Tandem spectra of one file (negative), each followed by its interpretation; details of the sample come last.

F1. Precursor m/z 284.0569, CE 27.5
- LOW (≤ 5 %): 65.0032 [C4HO-],118.0380,122.0248 [C6H4NO2-],136.0040,138.0199 [C6H4NO3-],164.0356 [C8H6NO3-],256.0336
- MID (5–20 %): 119.0504,130.0875,136.0405 [C7H6NO2-],166.0148 [C7H4NO4-],199.1817
- HIGH (20–50 %): 117.0347 [C8H5O-]
- TOP (> 50 %): 284.0567 [C15H10NO5- (precursor)]
Call: Likely formula C15H11NO5 ([M-H]-, ion C15H10NO5-). Confidence 1.00.
Possible structures for C15H11NO5 [M-H]- (probability): Nc1c(O)cc(O)c2c(=O)cc(-c3ccc(O)cc3)oc12 (in silico) (11%); Nc1c(O)cc2oc(-c3ccc(O)cc3)cc(=O)c2c1O (in silico) (9%); something else (80%)

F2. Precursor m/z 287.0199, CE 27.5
- MID (5–20 %): 133.0296,175.0400,215.0352 [C12H7O4- (C2O3 lost)],269.0456,287.0198 [C14H7O7- (precursor)]
- HIGH (20–50 %): 143.0505,173.0246,198.0324,201.0195,243.0296 [C13H7O5- (CO2 lost)]
- TOP (> 50 %): 65.0033 [C4HO-],171.0453 [C11H7O2-],199.0403 [C12H7O3- (C2O4 lost)],242.0222
Call: Likely formula C14H8O7 ([M-H]-, ion C14H7O7-). Confidence 0.98.

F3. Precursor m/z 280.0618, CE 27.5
- LOW (≤ 5 %): 64.0192 [C4H2N-],88.0194,108.0096,120.0094,133.0175,134.0249 [C7H4NO2-],238.0506 [C14H8NO3- (C2H2O lost)]
- MID (5–20 %): 132.0093,171.0457 [C11H7O2-],189.0067,252.0665 [C15H10NO3- (CO lost)]
- HIGH (20–50 %): 65.9985 [C3NO-],175.9990
- TOP (> 50 %): 280.0616 [C16H10NO4- (precursor)]
Call: Likely formula C16H11NO4 ([M-H]-, ion C16H10NO4-). Confidence 0.99.

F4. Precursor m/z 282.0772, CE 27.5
- MID (5–20 %): 196.0768 [C13H10NO- (C3H2O3 lost)]
- HIGH (20–50 %): 65.0033 [C4HO-],92.0143,132.0458 [C8H6NO-],134.0251 [C7H4NO2-],136.9882,187.0767,238.0874 [C15H12NO2- (CO2 lost)],255.0301,268.0382
- TOP (> 50 %): 90.0350 [C6H4N-],109.0297 [C6H5O2-],176.0355 [C9H6NO3-],282.0778 [C16H12NO4- (precursor)]
Call: Likely formula C16H13NO4 ([M-H]-, ion C16H12NO4-). Confidence 0.98.

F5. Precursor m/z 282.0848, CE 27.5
- LOW (≤ 5 %): 126.0311 [C4H4N3O2-]
- MID (5–20 %): 108.0205 [C4H2N3O-]
- HIGH (20–50 %): 133.0158,282.0846 [C10H12N5O5- (precursor)]
- TOP (> 50 %): 150.0423 [C5H4N5O-]
Call: C10H13N5O5, seen as [M-H]-. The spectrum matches Guanosine, C1(n2cnc3c(=O)nc(N)[nH]c32)OC(CO)C(O)C1O (MSI level 2).

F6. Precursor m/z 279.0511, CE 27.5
- MID (5–20 %): 79.9575,112.9882 [C4HO4-],133.0410
- HIGH (20–50 %): 130.9987 [C4H3O5-]
- TOP (> 50 %): 87.0089 [C3H3O3-]
Call: Likely formula C13H12O7 ([M-H]-, ion C13H11O7-). Confidence 0.83.

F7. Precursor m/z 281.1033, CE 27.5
- MID (5–20 %): 55.0189 [C3H3O-],57.0345 [C3H5O-],83.0140 [C4H3O2-],89.0246 [C3H5O3-],95.0140 [C5H3O2-],99.0089 [C4H3O3-],281.1038 [C14H17O6- (precursor)]
- HIGH (20–50 %): 59.0138 [C2H3O2-],73.0296 [C3H5O2-],101.0245 [C4H5O3-]
- TOP (> 50 %): 71.0139 [C3H3O2-],85.0296 [C4H5O2-],113.0247 [C5H5O3-],119.0504 [C8H7O-]
Call: Likely formula C14H18O6 ([M-H]-, ion C14H17O6-). Confidence 0.96.
Possible structures for C14H18O6 [M-H]- (probability): OCC1OC2OCC(c3ccccc3)OC2C(O)C1O (8%); OC1OC2COCC(c3ccccc3)OC2C(O)C1O (4%); OCC1OC(c2ccccc2)OC(C2COCO2)C1O (4%); something else (84%)

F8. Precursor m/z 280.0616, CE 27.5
- LOW (≤ 5 %): 88.0193,89.9986,133.0172,189.0072,238.0508 [C14H8NO3- (C2H2O lost)]
- MID (5–20 %): 64.0193 [C4H2N-],108.0093,171.0452 [C11H7O2-]
- HIGH (20–50 %): 175.9991
- TOP (> 50 %): 65.9985 [C3NO-],280.0616 [C16H10NO4- (precursor)]
Call: Likely formula C16H11NO4 ([M-H]-, ion C16H10NO4-). Confidence 0.99.

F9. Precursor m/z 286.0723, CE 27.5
- MID (5–20 %): 65.0033 [C4HO-],93.0348 [C6H5O-],110.0248 [C5H4NO2-],122.0249 [C6H4NO2-],136.0041,136.0406 [C7H6NO2-],164.9829,258.0771 [C14H12NO4- (CO lost)]
- HIGH (20–50 %): 138.0199 [C6H4NO3-],166.0148 [C7H4NO4-],180.0305 [C8H6NO4-]
- TOP (> 50 %): 119.0504 [C8H7O-],152.0355 [C7H6NO3-],286.0723 [C15H12NO5- (precursor)]
Call: Composition C15H12NO5-; not identified further. Confidence 1.00.

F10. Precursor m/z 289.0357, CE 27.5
- MID (5–20 %): 81.0347,109.0297 [C6H5O2-],125.0246 [C6H5O3-],151.0038,175.0404 [C10H7O3-],189.0558 [C11H9O3- (C3O4 lost)],204.9228,218.0538,261.0408 [C13H9O6- (CO lost)]
- HIGH (20–50 %): 83.0139 [C4H3O2-],112.9382,206.9201
- TOP (> 50 %): 133.0297 [C8H5O2-],217.0507 [C12H9O4- (C2O3 lost)]
Call: Likely formula C14H10O7 ([M-H]-, ion C14H9O7-). Confidence 0.99.

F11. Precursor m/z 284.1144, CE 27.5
- MID (5–20 %): 65.0033 [C4HO-],100.0407 [C4H6NO2-],136.9880,139.0766 [C8H11O2-],238.1081 [C12H16NO4- (CH2O2 lost)]
- HIGH (20–50 %): 72.0455 [C3H6NO-],98.0248 [C4H4NO2-],119.0504 [C8H7O-],156.1031 [C8H14NO2-],164.9830,222.1134 [C12H16NO3- (CH2O3 lost)],240.1242 [C12H18NO4- (CO2 lost)]
- TOP (> 50 %): 82.0299 [C4H4NO-],284.1142 [C13H18NO6- (precursor)]
Call: Composition C13H18NO6-; not identified further. Confidence 0.96.

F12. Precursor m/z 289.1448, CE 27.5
- MID (5–20 %): 69.0873,93.0347 [C6H5O-],106.0425 [C7H6O-•],161.0248 [C9H5O3-],203.1443 [C14H19O- (C3H2O3 lost)]
- HIGH (20–50 %): 108.0218 [C6H4O2-•],134.0376 [C8H6O2-•],135.0454 [C8H7O2-]
- TOP (> 50 %): 117.0348 [C8H5O-],289.1448 [C17H21O4- (precursor)]
Call: Composition C17H21O4-; not identified further. Confidence 0.99.

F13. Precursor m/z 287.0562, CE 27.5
- MID (5–20 %): 92.9983,96.9932 [C4HO3-],119.0504 [C8H7O-],139.0039,153.0195 [C7H5O4-],166.9986,181.0144 [C8H5O5-],241.0509 [C14H9O4- (CH2O2 lost)],270.0485
- HIGH (20–50 %): 65.0033 [C4HO-],136.9882,287.0562 [C15H11O6- (precursor)]
- TOP (> 50 %): 164.9830,269.0456 [C15H9O5- (H2O lost)]
Call: Composition C15H11O6-; not identified further. Confidence 1.00.

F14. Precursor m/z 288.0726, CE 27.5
- MID (5–20 %): 59.0139 [C2H3O2-],74.0248 [C2H4NO2-],143.1187,157.1347,169.0984,244.1301,258.1462
- HIGH (20–50 %): 82.0299 [C4H4NO-],124.0406 [C6H6NO2-]
- TOP (> 50 %): 88.0405 [C3H6NO2-],96.0456 [C5H6NO-],142.0512 [C6H8NO3-],168.0303 [C7H6NO4-],186.0411 [C7H8NO5-]
Call: Best ion formula, uncertain: C11H14NO8-. Confidence 0.82.

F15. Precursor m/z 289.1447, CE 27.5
- MID (5–20 %): 80.0269 [C5H4O-•],91.0554 [C7H7-],199.1494 [C15H19- (C2H2O4 lost)],245.1548 [C16H21O2- (CO2 lost)],246.0353,261.1495 [C16H21O3- (CO lost)]
- HIGH (20–50 %): 57.0345 [C3H5O-],83.0504 [C5H7O-],107.0504 [C7H7O-],135.0818 [C9H11O-],243.1390 [C16H19O2- (CH2O2 lost)]
- TOP (> 50 %): 109.0660 [C7H9O-],217.1598 [C15H21O- (C2O3 lost)],289.1448 [C17H21O4- (precursor)]
Call: Composition C17H21O4-; not identified further. Confidence 1.00.

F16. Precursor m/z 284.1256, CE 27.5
- LOW (≤ 5 %): 114.0563 [C5H8NO2-]
- MID (5–20 %): 83.0616 [C4H7N2-],139.0879,145.0623 [C5H9N2O3-],224.1047 [C10H14N3O3- (C2H4O2 lost)],242.1146 [C10H16N3O4- (C2H2O lost)]
- HIGH (20–50 %): 127.0516 [C5H7N2O2-]
- TOP (> 50 %): 113.0723 [C5H9N2O-],180.1145 [C9H14N3O-],198.1250 [C9H16N3O2- (C3H2O3 lost)],266.1149 [C12H16N3O4- (H2O lost)],284.1256 [C12H18N3O5- (precursor)]
Call: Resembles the [M-H]- spectrum of Pro-Gln (NC(=O)CCC(NC(=O)C1CCCN1)C(=O)O, m/z 242.1146); the precursor differs by +C2H2O. That gives C12H19N3O5 ([M-H]-). Suggests an acetyl group added. The link is tentative.

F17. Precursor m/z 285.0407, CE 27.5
- MID (5–20 %): 68.9982 [C3HO2-],112.9882 [C4HO4-],241.0509 [C14H9O4- (CO2 lost)],268.0338,285.0410 [C15H9O6- (precursor)]
- HIGH (20–50 %): 65.0033 [C4HO-],136.9882,171.0454 [C11H7O2-]
- TOP (> 50 %): 239.0352,267.0302
Call: Composition C15H9O6-; not identified further. Confidence 1.00.

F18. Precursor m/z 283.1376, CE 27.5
- LOW (≤ 5 %): 230.0254,255.0302
- MID (5–20 %): 183.0121 [C8H7O3S-],198.0356 [C9H10O3S-•]
- HIGH (20–50 %): 197.0279 [C9H9O3S- (C6H14 lost)]
- TOP (> 50 %): 283.1376 [C15H23O3S- (precursor)]
Call: Likely formula C15H24O3S ([M-H]-, ion C15H23O3S-). Confidence 0.98.
Possible structures for C15H24O3S [M-H]- (probability): CCCCCCC(C)(C)c1ccc(S(=O)(=O)O)cc1 (in silico) (17%); something else (83%)

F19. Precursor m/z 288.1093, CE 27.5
- MID (5–20 %): 100.0771 [C5H10NO-],216.1243 [C10H18NO4- (C2O3 lost)]
- HIGH (20–50 %): 146.0826 [C6H12NO3-],156.0668 [C7H10NO3-]
- TOP (> 50 %): 87.0453 [C4H7O2-],112.0770 [C6H10NO-],128.0720 [C6H10NO2-],174.0773 [C7H12NO4-]
Call: Composition C12H18NO7-; not identified further. Class: Carboxylic acids and derivatives. Confidence 0.99.

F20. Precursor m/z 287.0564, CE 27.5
- MID (5–20 %): 68.9982 [C3HO2-],96.9932 [C4HO3-],127.0038 [C5H3O4-],131.0502 [C9H7O-],136.9882,171.0450 [C11H7O2-],199.0400 [C12H7O3- (C3H4O3 lost)],259.0614 [C14H11O5- (CO lost)],287.0554 [C15H11O6- (precursor)]
- HIGH (20–50 %): 65.0033 [C4HO-],156.0066 [C6H4O5-•],164.9831
- TOP (> 50 %): 112.9882 [C4HO4-],269.0456 [C15H9O5- (H2O lost)]
Call: Composition C15H11O6-; not identified further. Confidence 1.00.

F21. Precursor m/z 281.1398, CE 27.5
- MID (5–20 %): 57.0345 [C3H5O-],59.0139 [C2H3O2-],79.9575,83.0503 [C5H7O-],121.0661 [C8H9O-],189.1286 [C13H17O- (C2H4O4 lost)],201.1289 [C14H17O- (CH4O4 lost)],207.1391 [C13H19O2- (C2H2O3 lost)],219.1395 [C14H19O2- (CH2O3 lost)]
- HIGH (20–50 %): 87.0089 [C3H3O3-],123.0818 [C8H11O-],171.1181 [C13H15-]
- TOP (> 50 %): 237.1499 [C14H21O3- (CO2 lost)],281.1395 [C15H21O5- (precursor)]
Call: Likely formula C15H22O5 ([M-H]-, ion C15H21O5-). Confidence 0.98.
Possible structures for C15H22O5 [M-H]- (probability): CC(C=CC1(O)C2(C)COC1(C)CC(O)C2)=CC(=O)O (43%); CC(C=CC1CC2(CO2)CC(CC(=O)O)O1)=CCCO (9%); something else (48%)

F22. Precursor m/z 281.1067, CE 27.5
- LOW (≤ 5 %): 193.0894,263.0959 [C11H19O5S- (H2O lost)]
- MID (5–20 %): 72.9932 [C2HO3-],87.0089 [C3H3O3-],135.9837,157.0694 [C8H13OS-],175.0798 [C8H15O2S-]
- HIGH (20–50 %): 74.9910 [C2H3OS-],136.9916 [C3H5O4S-]
- TOP (> 50 %): 58.9961 [C2H3S-],281.1066 [C11H21O6S- (precursor)]
Call: Best ion formula, uncertain: C11H21O6S-. Confidence 0.51.

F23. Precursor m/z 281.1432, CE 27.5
- TOP (> 50 %): 96.9602 [HO4S-],281.1431 [C12H25O5S- (precursor)]
Call: Likely formula C12H26O5S ([M-H]-, ion C12H25O5S-). Class: Organic sulfuric acids and derivatives. Confidence 0.99.
Possible structures for C12H26O5S [M-H]- (probability): 12-hydroxydodecyl hydrogen sulfate, O=S(=O)(O)OCCCCCCCCCCCCO (12%); 2-hydroxydodecyl hydrogen sulfate, CCCCCCCCCCC(O)COS(=O)(=O)O (6%); something else (82%)

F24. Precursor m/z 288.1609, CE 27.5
- LOW (≤ 5 %): 81.0346 [C5H5O-],93.0347 [C6H5O-],149.0484,176.0354 [C9H6NO3-]
- MID (5–20 %): 108.0456 [C6H6NO-],109.0296 [C6H5O2-],135.0331 [C7H5NO2-•],270.0491
- HIGH (20–50 %): 134.0250 [C7H4NO2-],136.0406 [C7H6NO2-]
- TOP (> 50 %): 288.1607 [C17H22NO3- (precursor)]
Call: Likely formula C17H23NO3 ([M-H]-, ion C17H22NO3-). Confidence 0.97.

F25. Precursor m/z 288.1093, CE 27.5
- LOW (≤ 5 %): 59.0138 [C2H3O2-],79.9574,119.0502 [C8H7O-],201.0925
- MID (5–20 %): 100.0770 [C5H10NO-],216.1240 [C10H18NO4- (C2O3 lost)],243.0261,288.1116 [C12H18NO7- (precursor)]
- HIGH (20–50 %): 146.0825 [C6H12NO3-],156.0667 [C7H10NO3-]
- TOP (> 50 %): 87.0452 [C4H7O2-],112.0770 [C6H10NO-],128.0719 [C6H10NO2-],174.0772 [C7H12NO4-]
Call: Likely formula C12H19NO7 ([M-H]-, ion C12H18NO7-). Class: Carboxylic acids and derivatives. Confidence 0.98.

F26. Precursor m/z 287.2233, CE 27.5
- LOW (≤ 5 %): 59.0137 [C2H3O2-],69.0925,99.0817 [C6H11O-],110.0009,117.0349,133.0297,141.1287 [C9H17O-],155.1445 [C10H19O-],166.9981,241.2169 [C15H29O2- (CH2O2 lost)],243.1757,269.2122 [C16H29O3- (H2O lost)],285.2072
- TOP (> 50 %): 287.2230 [C16H31O4- (precursor)]
Call: Composition C16H31O4-; not identified further. Class: Fatty Acyls. Confidence 1.00.

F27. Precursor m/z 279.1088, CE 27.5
- LOW (≤ 5 %): 137.0247 [C7H5O3-]
- MID (5–20 %): 85.0296 [C4H5O2-],99.0454 [C5H7O2-],113.0245 [C5H5O3-],117.0561 [C5H9O3-],136.9672
- HIGH (20–50 %): 71.0139 [C3H3O2-],89.0245 [C3H5O3-],101.0245 [C4H5O3-],119.0350 [C4H7O4-]
- TOP (> 50 %): 59.0138 [C2H3O2-],279.1093 [C11H19O8- (precursor)]
Call: Likely formula C11H20O8 ([M-H]-, ion C11H19O8-). Confidence 0.97.

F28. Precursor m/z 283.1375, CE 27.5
- LOW (≤ 5 %): 184.0203,230.0253
- MID (5–20 %): 183.0123 [C8H7O3S-],198.0357 [C9H10O3S-•]
- HIGH (20–50 %): 197.0279 [C9H9O3S- (C6H14 lost)]
- TOP (> 50 %): 283.1376 [C15H23O3S- (precursor)]
Call: Likely formula C15H24O3S ([M-H]-, ion C15H23O3S-). Confidence 0.99.
Possible structures for C15H24O3S [M-H]- (probability): CCCCCCC(C)(C)c1ccc(S(=O)(=O)O)cc1 (in silico) (17%); something else (83%)

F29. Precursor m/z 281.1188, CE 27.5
- LOW (≤ 5 %): 207.1179 [C16H15- (C2H2O3 lost)],252.1109
- MID (5–20 %): 96.9602,222.0689 [C15H10O2-•],236.0846 [C16H12O2-•]
- HIGH (20–50 %): 263.1078 [C18H15O2- (H2O lost)]
- TOP (> 50 %): 251.1079 [C17H15O2- (CH2O lost)],281.1180 [C18H17O3- (precursor)]
Call: Composition C18H17O3-; not identified further. Confidence 1.00.

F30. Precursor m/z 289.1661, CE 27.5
- MID (5–20 %): 55.0189 [C3H3O-],57.0345 [C3H5O-],83.0139 [C4H3O2-],89.0246 [C3H5O3-],95.0139 [C5H3O2-],99.0089 [C4H3O3-],159.0303 [C6H7O5-],161.0457 [C6H9O5-]
- HIGH (20–50 %): 73.0295 [C3H5O2-],113.0246 [C5H5O3-]
- TOP (> 50 %): 59.0138 [C2H3O2-],71.0139 [C3H3O2-],85.0296 [C4H5O2-],101.0245 [C4H5O3-]
Call: Likely formula C14H26O6 ([M-H]-, ion C14H25O6-). Confidence 0.94.

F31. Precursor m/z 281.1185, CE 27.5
- LOW (≤ 5 %): 119.0505 [C8H7O-],137.0246 [C7H5O3-],165.0553 [C9H9O3-]
- MID (5–20 %): 133.0660 [C9H9O-],163.0403 [C9H7O3-]
- TOP (> 50 %): 164.0481 [C9H8O3-•],281.1186 [C18H17O3- (precursor)]
Call: Composition C18H17O3-; not identified further. Confidence 1.00.

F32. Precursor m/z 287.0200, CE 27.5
- MID (5–20 %): 147.0454,259.0250 [C13H7O6- (CO lost)]
- HIGH (20–50 %): 79.9905 [C4O2-•],143.0504,175.0403,187.0402 [C11H7O3- (C3O4 lost)],201.0195,215.0352 [C12H7O4- (C2O3 lost)],243.0301 [C13H7O5- (CO2 lost)]
- TOP (> 50 %): 65.0033 [C4HO-],151.9753,171.0454 [C11H7O2-],199.0402 [C12H7O3- (C2O4 lost)],287.0201 [C14H7O7- (precursor)]
Call: Likely formula C14H8O7 ([M-H]-, ion C14H7O7-). Confidence 0.96.

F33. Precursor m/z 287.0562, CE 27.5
- MID (5–20 %): 99.0089 [C4H3O3-],111.0089,119.0505 [C8H7O-],123.0090,139.0039,269.0453,287.0565 [C15H11O6- (precursor)]
- TOP (> 50 %): 141.0196 [C6H5O4-]
Call: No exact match. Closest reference: 2,2',4'-Trihydroxychalcone, O=C(C=Cc1ccccc1O)c1ccc(O)cc1O ([M-H]- 255.0663), shifted by +31.9898 (+O2). So [M-H]- of C15H12O6. Treat the relationship as a lead only.

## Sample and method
Study organism: Scutellaria barbata
Instrument: Q Exactive
Title: Reference metabolome of Scutellaria barbata, several tissues, redundant spectra removed
